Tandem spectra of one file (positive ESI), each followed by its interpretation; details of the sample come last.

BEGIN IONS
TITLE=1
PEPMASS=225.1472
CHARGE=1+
85.028 55 C4H5O2+
99.043 100 C5H7O2+
105.069 14 C8H9+
107.085 41 C8H11+
109.064 37 C7H9O+
119.085 20 C9H11+
121.100 23 C9H13+
123.080 30 C8H11O+
123.116 48 C9H15+
125.095 16 C8H13O+
137.095 14 C9H13O+
147.080 16 C10H11O+
149.095 24 C10H13O+
151.074 19 C9H11O2+
165.090 29 C10H13O2+
165.126 19 C11H17O+
167.106 42 C10H15O2+
179.106 16 C11H15O2+
183.137 42 C11H19O2+
207.101 17
207.137 74 C13H19O2+
225.147 43 C13H21O3+ (precursor)
END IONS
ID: Composition C13H21O3+; not identified further. Confidence 1.00. Retention 299 s.

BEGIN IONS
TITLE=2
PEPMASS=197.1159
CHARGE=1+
83.085 6 C6H11+
85.101 8 C6H13+
93.069 5 C7H9+
95.049 5 C6H7O+
95.085 4
97.064 4
107.085 17 C8H11+
109.101 30 C8H13+
111.080 5 C7H11O+
125.095 17 C8H13O+
127.111 4
133.100 5 C10H13+
135.116 5 C10H15+
137.059 4 C8H9O2+
137.095 7 C9H13O+
139.074 7 C8H11O2+
151.111 4 C10H15O+
155.106 100 C9H15O2+
161.095 5 C11H13O+
179.106 12 C11H15O2+
179.153 4
197.116 49 C11H17O3+ (precursor)
END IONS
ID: Composition C11H17O3+; not identified further. Confidence 1.00. Retention 304 s.

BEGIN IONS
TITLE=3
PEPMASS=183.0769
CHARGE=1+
98.983 100 H4O4P+
127.015 42 C2H8O4P+
155.046 14 C4H12O4P+
183.077 2 C6H16O4P+ (precursor)
END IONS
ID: Best structure, with high confidence: Triethyl phosphate, CCOP(=O)(OCC)OCC (C6H15O4P, [M+H]+). Likely class: Organic phosphoric acids and derivatives. Confidence 0.98. Retention 305 s.
Possible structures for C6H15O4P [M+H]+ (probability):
Triethyl phosphate, CCOP(=O)(OCC)OCC, p=0.98
none of these, p=0.02

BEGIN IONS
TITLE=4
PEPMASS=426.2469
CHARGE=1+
84.080 8
85.064 16 C5H9O+
86.096 6
102.091 6
120.080 100
173.095 6 C12H13O+
187.111 7 C13H15O+
211.111 19 C15H15O+
213.090 8 C14H13O2+
215.105 19 C14H15O2+
229.121 21 C15H17O2+
239.106 16
257.116 51
267.148 29
275.125 10
289.142 27
295.144 7
391.129 6
391.180 6
394.222 8
408.242 16
409.144 6
END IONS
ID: Composition C22H36NO7+; not identified further. Confidence 0.97. Retention 306 s.

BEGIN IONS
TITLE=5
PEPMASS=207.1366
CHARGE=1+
91.054 31 C7H7+
93.069 9 C7H9+
105.069 48 C8H9+
109.064 8 C7H9O+
119.085 35 C9H11+
123.080 10 C8H11O+
131.085 12 C10H11+
133.064 15 C9H9O+
133.100 100 C10H13+
147.079 24 C10H11O+
147.116 93 C11H15+
149.095 12 C10H13O+
151.074 7 C9H11O2+
161.095 23 C11H13O+
165.090 10 C10H13O2+
175.038 64
175.111 38 C12H15O+
189.053 9
189.089 13
189.126 13 C13H17O+
193.048 77
207.137 36 C13H19O2+ (precursor)
END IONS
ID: Composition C13H19O2+; not identified further. Confidence 1.00. Retention 344 s.

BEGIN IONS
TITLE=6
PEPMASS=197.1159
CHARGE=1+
81.069 5 C6H9+
91.054 6 C7H7+
93.069 9 C7H9+
95.048 6 C6H7O+
95.085 11 C7H11+
105.069 30 C8H9+
107.085 4 C8H11+
109.064 15 C7H9O+
109.100 10 C8H13+
119.085 39 C9H11+
121.064 11 C8H9O+
123.080 29 C8H11O+
133.100 6 C10H13+
137.059 56 C8H9O2+
137.095 100 C9H13O+
147.079 22 C10H11O+
151.111 5 C10H15O+
161.095 6 C11H13O+
165.054 5
165.090 39 C10H13O2+
179.105 25 C11H15O2+
197.116 42 C11H17O3+ (precursor)
END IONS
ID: Composition C11H17O3+; not identified further. Confidence 1.00. Retention 350 s.

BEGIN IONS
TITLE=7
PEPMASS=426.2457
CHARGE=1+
79.054 10 C6H7+
83.085 6 C6H11+
93.069 6 C7H9+
94.064 13 C6H8N+
95.048 10 C6H7O+
96.080 100 C6H10N+
97.064 12 C6H9O+
109.064 9 C7H9O+
114.054 9 C5H8NO2+
114.091 15 C6H12NO+
122.059 6 C7H8NO+
171.115 6 C13H15+
184.096 14 C9H14NO3+
189.126 8 C13H17O+
207.137 6 C13H19O2+
231.137 12 C15H19O2+
249.147 10 C15H21O3+
259.132 6
277.141 11 C16H21O4+
390.226 6
408.235 69 C22H34NO6+
426.248 43 C22H36NO7+ (precursor)
END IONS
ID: Composition C22H36NO7+; not identified further. Confidence 0.93. Retention 355 s.

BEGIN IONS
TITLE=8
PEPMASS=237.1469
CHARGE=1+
93.069 6 C7H9+
105.069 6 C8H9+
107.085 7 C8H11+
117.069 8 C9H9+
119.085 8 C9H11+
121.064 6 C8H9O+
121.100 6 C9H13+
131.085 13 C10H11+
133.100 6 C10H13+
135.080 12 C9H11O+
149.095 13 C10H13O+
159.079 10 C11H11O+
159.116 21 C12H15+
163.074 16 C10H11O2+
177.090 23 C11H13O2+
177.126 15 C12H17O+
181.085 8 C10H13O3+
191.105 12 C12H15O2+
205.085 10
209.116 8 C12H17O3+
219.136 19 C14H19O2+
237.147 100 C14H21O3+ (precursor)
END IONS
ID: C14H21O3+; most likely C14H20O3 as [M+H]+. No structure assigned. Confidence 0.72. Retention 369 s.

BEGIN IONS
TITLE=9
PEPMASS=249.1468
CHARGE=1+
105.069 5 C8H9+
107.085 5 C8H11+
109.028 43 C6H5O2+
119.085 6 C9H11+
133.100 4 C10H13+
137.059 5 C8H9O2+
145.100 4 C11H13+
147.080 6 C10H11O+
149.095 6 C10H13O+
151.074 6 C9H11O2+
161.095 9 C11H13O+
171.116 5 C13H15+
175.074 10 C11H11O2+
175.110 4 C12H15O+
189.090 10 C12H13O2+
189.126 7 C13H17O+
193.085 10 C11H13O3+
203.105 5 C13H15O2+
203.142 6 C14H19O+
213.126 7 C15H17O+
231.136 19 C15H19O2+
249.147 100 C15H21O3+ (precursor)
END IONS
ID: C15H21O3+; most likely C15H20O3 as [M+H]+. No structure assigned. Confidence 0.83. Retention 378 s.

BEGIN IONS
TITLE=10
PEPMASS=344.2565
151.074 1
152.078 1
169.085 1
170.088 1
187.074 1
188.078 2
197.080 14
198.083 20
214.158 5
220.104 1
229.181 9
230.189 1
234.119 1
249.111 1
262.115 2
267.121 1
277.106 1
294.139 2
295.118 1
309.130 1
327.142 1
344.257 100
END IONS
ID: No confident match or formula. Retention 401 s.

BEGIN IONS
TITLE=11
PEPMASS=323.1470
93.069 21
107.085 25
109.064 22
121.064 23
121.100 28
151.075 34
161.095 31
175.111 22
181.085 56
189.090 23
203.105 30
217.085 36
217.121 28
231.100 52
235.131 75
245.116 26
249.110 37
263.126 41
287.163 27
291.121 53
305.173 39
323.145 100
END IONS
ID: Not annotated. Retention 403 s.

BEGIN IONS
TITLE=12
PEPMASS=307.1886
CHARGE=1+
107.085 8 C8H11+
109.064 10 C7H9O+
109.101 10 C8H13+
123.080 11 C8H11O+
125.059 10 C7H9O2+
125.096 14 C8H13O+
141.054 24 C7H9O3+
145.101 8 C11H13+
151.075 61 C9H11O2+
165.090 13 C10H13O2+
187.111 9 C13H15O+
189.126 19 C13H17O+
191.106 11 C12H15O2+
207.137 25 C13H19O2+
229.122 9 C15H17O2+
231.137 54 C15H19O2+
247.132 9 C15H19O3+
249.147 46 C15H21O3+
261.147 8 C16H21O3+
289.142 12
289.178 17 C18H25O3+
307.189 100 C18H27O4+ (precursor)
END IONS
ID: Composition C18H27O4+; not identified further. Confidence 1.00. Retention 409 s.

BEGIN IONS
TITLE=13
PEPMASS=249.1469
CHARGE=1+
105.069 7 C8H9+
107.085 6 C8H11+
109.028 7 C6H5O2+
119.085 9 C9H11+
121.028 9 C7H5O2+
133.100 6 C10H13+
145.101 7 C11H13+
147.080 8 C10H11O+
161.095 11 C11H13O+
161.131 6 C12H17+
165.054 42 C9H9O3+
165.090 7 C10H13O2+
171.116 7 C13H15+
175.075 9 C11H11O2+
187.111 6 C13H15O+
189.090 12 C12H13O2+
189.126 15 C13H17O+
203.105 6 C13H15O2+
203.142 11 C14H19O+
213.126 6 C15H17O+
231.136 24 C15H19O2+
249.147 100 C15H21O3+ (precursor)
END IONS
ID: Composition C15H21O3+; not identified further. Confidence 1.00. Retention 424 s.

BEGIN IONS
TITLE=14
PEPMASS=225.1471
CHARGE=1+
81.070 47 C6H9+
83.049 60 C5H7O+
85.028 77 C4H5O2+
97.064 40 C6H9O+
99.080 27 C6H11O+
107.085 34 C8H11+
109.064 92 C7H9O+
119.085 25 C9H11+
121.100 35 C9H13+
123.080 31 C8H11O+
123.116 100 C9H15+
133.100 25 C10H13+
141.090 50 C8H13O2+
147.116 34 C11H15+
149.095 33 C10H13O+
151.075 24 C9H11O2+
151.111 24 C10H15O+
165.090 29 C10H13O2+
165.126 51 C11H17O+
193.120 73
207.137 86 C13H19O2+
225.146 64 C13H21O3+ (precursor)
END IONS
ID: C13H21O3+; most likely C13H20O3 as [M+H]+. No structure assigned. Confidence 0.87. Retention 430 s.

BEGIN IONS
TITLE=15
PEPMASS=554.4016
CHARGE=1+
93.070 3 C7H9+
95.085 7 C7H11+
105.069 2 C8H9+
107.085 3 C8H11+
109.100 3 C8H13+
110.096 3 C7H12N+
121.100 3 C9H13+
138.091 3 C8H12NO+
147.116 3 C11H15+
156.101 12 C8H14NO2+
159.116 2 C12H15+
238.179 10 C14H24NO2+
284.220 3 C16H30NO3+
294.205 6 C17H28NO3+
312.215 13 C17H30NO4+
444.345 8 C28H46NO3+
462.355 7 C28H48NO4+
480.366 6 C28H50NO5+
500.369 6 C31H50NO4+
518.380 19 C31H52NO5+
536.391 23 C31H54NO6+
554.402 100 C31H56NO7+ (precursor)
END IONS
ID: C31H56NO7+; most likely C31H55NO7 as [M+H]+. No structure assigned. Confidence 0.89. Retention 436 s.

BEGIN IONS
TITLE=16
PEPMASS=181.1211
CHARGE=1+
79.054 1 C6H7+
81.070 2 C6H9+
91.054 1 C7H7+
93.069 4 C7H9+
95.085 5 C7H11+
97.064 1 C6H9O+
107.085 10 C8H11+
109.100 1 C8H13+
116.971 2
119.085 1 C9H11+
121.064 1 C8H9O+
121.100 7 C9H13+
123.080 2 C8H11O+
125.059 2 C7H9O2+
135.116 21 C10H15+
137.132 1 C10H17+
139.074 4 C8H11O2+
139.987 1
145.100 5 C11H13+
153.126 1 C10H17O+
163.111 17 C11H15O+
181.121 100 C11H17O2+ (precursor)
END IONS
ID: [M+H]+ of Dihydroactinidiolide (C11H16O2); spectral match. CC1(C)CCCC2(C)OC(=O)C=C12. Belongs to Organoheterocyclic compounds > Benzofurans. Retention 453 s.

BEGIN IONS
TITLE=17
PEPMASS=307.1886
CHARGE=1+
95.085 13 C7H11+
107.085 12 C8H11+
109.064 12 C7H9O+
119.085 11 C9H11+
121.028 13 C7H5O2+
121.064 16 C8H9O+
147.043 17 C9H7O2+
161.096 15 C11H13O+
173.095 12 C12H13O+
187.110 12 C13H15O+
201.127 14 C14H17O+
209.080 16 C11H13O4+
219.136 11 C14H19O2+
229.121 13 C15H17O2+
245.152 15 C16H21O2+
247.132 10 C15H19O3+
261.147 14 C16H21O3+
271.168 11 C18H23O2+
275.125 10
289.142 11
289.178 20 C18H25O3+
307.188 100 C18H27O4+ (precursor)
END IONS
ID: Composition C18H27O4+; not identified further. Confidence 0.96. Retention 457 s.

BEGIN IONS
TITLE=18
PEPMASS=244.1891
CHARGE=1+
81.070 8 C6H9+
83.085 9 C6H11+
93.069 6 C7H9+
95.085 4
97.064 5 C6H9O+
107.085 5 C8H11+
109.100 3
111.080 3
121.100 5 C9H13+
135.116 3
149.132 26 C11H17+
159.116 6 C12H15+
166.158 18 C11H20N+
167.142 13 C11H19O+
177.126 4
184.168 6 C11H22NO+
191.179 2
194.153 3
212.163 100 C12H22NO2+
END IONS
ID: C13H26NO3+; most likely C13H25NO3 as [M+H]+. No structure assigned. Likely class: Fatty Acyls. Confidence 1.00. Retention 477 s.

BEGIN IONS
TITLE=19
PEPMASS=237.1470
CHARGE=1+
83.049 20 C5H7O+
83.085 25 C6H11+
95.085 25 C7H11+
107.085 33 C8H11+
109.101 29 C8H13+
111.043 18 C6H7O2+
121.100 31 C9H13+
131.085 16 C10H11+
133.100 16 C10H13+
135.079 18 C9H11O+
149.095 19 C10H13O+
149.131 29 C11H17+
159.116 27 C12H15+
173.131 18 C13H17+
177.090 29 C11H13O2+
177.126 41 C12H17O+
179.106 50 C11H15O2+
191.142 93 C13H19O+
195.137 44 C12H19O2+
201.126 28 C14H17O+
219.137 81 C14H19O2+
237.147 100 C14H21O3+ (precursor)
END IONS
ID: C14H21O3+; most likely C14H20O3 as [M+H]+. No structure assigned. Confidence 0.77. Retention 479 s.

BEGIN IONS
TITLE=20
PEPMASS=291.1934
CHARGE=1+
85.064 6 C5H9O+
93.069 6 C7H9+
107.085 7 C8H11+
109.100 6 C8H13+
111.080 7 C7H11O+
145.064 7 C10H9O+
145.100 6 C11H13+
147.079 21 C10H11O+
151.074 10 C9H11O2+
159.079 9 C11H11O+
161.095 32 C11H13O+
173.095 14 C12H13O+
187.110 26 C13H15O+
203.142 41 C14H19O+
207.136 8 C13H19O2+
229.157 14 C16H21O+
231.136 9 C15H19O2+
235.131 6 C14H19O3+
249.183 9 C16H25O2+
273.147 6
273.183 9 C18H25O2+
291.194 100 C18H27O3+ (precursor)
END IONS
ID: Composition C18H27O3+; not identified further. Confidence 1.00. Retention 488 s.

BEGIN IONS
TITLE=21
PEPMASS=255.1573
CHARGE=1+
95.085 4 C7H11+
107.085 3
109.100 17 C8H13+
111.080 3
123.116 2
125.095 5 C8H13O+
135.079 4 C9H11O+
137.095 7 C9H13O+
139.074 12 C8H11O2+
149.132 11 C11H17+
151.111 2
151.147 12 C11H19+
153.090 2
167.142 8 C11H19O+
175.147 2
191.142 4
193.157 4
195.137 100 C12H19O2+
255.157 12 C14H23O4+ (precursor)
END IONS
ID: Composition C14H23O4+; not identified further. Confidence 0.99. Retention 490 s.

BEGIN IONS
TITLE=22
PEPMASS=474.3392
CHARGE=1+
83.085 23 C6H11+
87.044 18 C4H7O2+
89.059 100
121.064 21 C8H9O+
125.132 15 C9H17+
133.064 10 C9H9O+
133.085 85
147.079 96 C10H11O+
149.095 13 C10H13O+
161.095 16 C11H13O+
163.111 8 C11H15O+
173.095 16 C12H13O+
177.111 14
191.105 35 C12H15O2+
193.121 15 C12H17O2+
235.131 11 C14H19O3+
245.188 20 C17H25O+
255.158 9 C14H23O4+
289.214 44
315.178 9 C16H27O6+
341.193 18
439.304 39 C25H43O6+
END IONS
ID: C25H48NO7+; most likely C25H44O7 as [M+NH4]+. No structure assigned. Likely class: Benzene and substituted derivatives. Confidence 0.99. Retention 495 s.

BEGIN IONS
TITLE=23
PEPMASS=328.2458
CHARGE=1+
81.069 4
95.085 5
98.059 3
98.096 3
99.080 5
123.080 5 C8H11O+
135.116 3 C10H15+
140.106 28 C8H14NO+
141.090 5
158.117 100 C8H16NO2+
176.127 45 C8H18NO3+
310.236 13 C18H32NO3+
328.246 38 C18H34NO4+ (precursor)
END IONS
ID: C18H33NO4, [M+H]+: CC(C)CC1NC(=O)CCCCCCCC(C)OC(=O)CC1O or an isomer (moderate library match). Retention 517 s.

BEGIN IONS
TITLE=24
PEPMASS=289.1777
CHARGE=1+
93.069 5 C7H9+
107.085 4 C8H11+
109.064 7 C7H9O+
121.064 5 C8H9O+
121.100 13 C9H13+
145.100 3
147.079 7 C10H11O+
149.059 86 C9H9O2+
149.095 14 C10H13O+
151.074 7 C9H11O2+
161.095 3
173.095 6 C12H13O+
173.131 3
177.090 12 C11H13O2+
187.111 5 C13H15O+
189.126 10 C13H17O+
191.105 29 C12H15O2+
192.113 8
213.126 6 C15H17O+
229.157 9 C16H21O+
271.168 59 C18H23O2+
289.178 100 C18H25O3+ (precursor)
END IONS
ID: Composition C18H25O3+; not identified further. Confidence 1.00. Retention 519 s.

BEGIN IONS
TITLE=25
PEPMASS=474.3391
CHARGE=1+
83.085 13 C6H11+
87.044 12 C4H7O2+
89.059 100
121.064 27 C8H9O+
125.132 12 C9H17+
133.064 22 C9H9O+
133.085 83
147.079 64 C10H11O+
161.095 24 C11H13O+
165.090 13 C10H13O2+
173.095 8 C12H13O+
177.111 12
189.126 18 C13H17O+
191.105 17 C12H15O2+
205.121 8 C13H17O2+
233.152 9 C15H21O2+
245.188 22 C17H25O+
289.214 37
315.178 21 C16H27O6+
355.209 25
383.240 44
439.303 25 C25H43O6+
END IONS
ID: C25H48NO7+; most likely C25H44O7 as [M+NH4]+. No structure assigned. Likely class: Benzene and substituted derivatives. Confidence 0.99. Retention 520 s.

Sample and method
Source given for the study: environmental samples
MS platform: Q Exactive
Preparation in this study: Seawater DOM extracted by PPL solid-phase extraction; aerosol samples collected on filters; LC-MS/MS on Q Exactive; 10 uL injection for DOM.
Setting: BEAST 2018 mesocosm experiment
Extract: PPL solid-phase extraction
Material: seawater dissolved organic matter
Bloom: 3
Study: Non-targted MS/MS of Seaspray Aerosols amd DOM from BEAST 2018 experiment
Keywords: DOM, Seaspray, Aerosol
